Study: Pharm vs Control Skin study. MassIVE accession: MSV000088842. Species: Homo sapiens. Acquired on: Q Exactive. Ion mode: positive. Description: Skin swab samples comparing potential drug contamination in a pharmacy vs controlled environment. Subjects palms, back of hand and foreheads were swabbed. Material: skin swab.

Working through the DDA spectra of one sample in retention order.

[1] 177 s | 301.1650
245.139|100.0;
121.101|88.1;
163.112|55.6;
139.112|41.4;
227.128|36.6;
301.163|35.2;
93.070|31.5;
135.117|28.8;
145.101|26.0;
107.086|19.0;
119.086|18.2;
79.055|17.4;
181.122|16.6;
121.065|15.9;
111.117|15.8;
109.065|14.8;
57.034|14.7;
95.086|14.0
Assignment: Ion formula C15H25O6+; adduct and structure open. Estimated probability 0.99.
Assigned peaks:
57.034 C3H5O+
79.055 C6H7+
93.070 C7H9+
95.086 C7H11+
107.086 C8H11+
109.065 C7H9O+
111.117 C8H15+
119.086 C9H11+
121.065 C8H9O+
121.101 C9H13+
135.117 C10H15+
139.112 C9H15O+
145.101 C11H13+
163.112 C11H15O+
181.122 C11H17O2+
227.128 C12H19O4+ (loss of C3H6O2)
245.139 C12H21O5+ (loss of C3H4O)
301.163 C15H25O6+ (precursor)

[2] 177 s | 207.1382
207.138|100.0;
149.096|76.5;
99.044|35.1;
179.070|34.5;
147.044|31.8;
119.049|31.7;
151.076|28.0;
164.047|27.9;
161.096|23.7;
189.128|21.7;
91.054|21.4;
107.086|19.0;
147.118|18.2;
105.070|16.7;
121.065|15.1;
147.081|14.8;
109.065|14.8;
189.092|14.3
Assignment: Ion formula C13H19O2+; adduct and structure open. Estimated probability 0.99.
Assigned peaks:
91.054 C7H7+
99.044 C5H7O2+
105.070 C8H9+
107.086 C8H11+
109.065 C7H9O+ (loss of C6H10O)
119.049 C8H7O+ (loss of C5H12O)
121.065 C8H9O+ (loss of C5H10O)
147.081 C10H11O+ (loss of C3H8O)
147.118 C11H15+ (loss of C2H4O2)
149.096 C10H13O+ (loss of C3H6O)
151.076 C9H11O2+ (loss of C4H8)
161.096 C11H13O+ (loss of C2H6O)
189.128 C13H17O+ (loss of H2O)
207.138 C13H19O2+ (precursor)

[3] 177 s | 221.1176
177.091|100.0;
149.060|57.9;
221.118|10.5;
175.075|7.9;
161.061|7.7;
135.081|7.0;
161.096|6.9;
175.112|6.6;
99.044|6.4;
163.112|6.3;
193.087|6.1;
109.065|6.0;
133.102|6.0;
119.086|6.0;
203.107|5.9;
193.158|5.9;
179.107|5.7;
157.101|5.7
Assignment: Ion formula C13H17O3+; adduct and structure open. Estimated probability 0.99.
Assigned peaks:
99.044 C5H7O2+
109.065 C7H9O+
119.086 C9H11+
133.102 C10H13+ (loss of C3H4O3)
135.081 C9H11O+ (loss of C4H6O2)
149.060 C9H9O2+ (loss of C4H8O)
157.101 C12H13+ (loss of CH2O2 + H2O)
161.061 C10H9O2+ (loss of C3H8O)
161.096 C11H13O+ (loss of C2H4O2)
163.112 C11H15O+ (loss of C2H2O2)
175.075 C11H11O2+ (loss of C2H6O)
175.112 C12H15O+ (loss of CH2O2)
177.091 C11H13O2+ (loss of C2H4O)
179.107 C11H15O2+ (loss of C2H2O)
193.087 C11H13O3+ (loss of C2H4)
203.107 C13H15O2+ (loss of H2O)
221.118 C13H17O3+ (precursor)
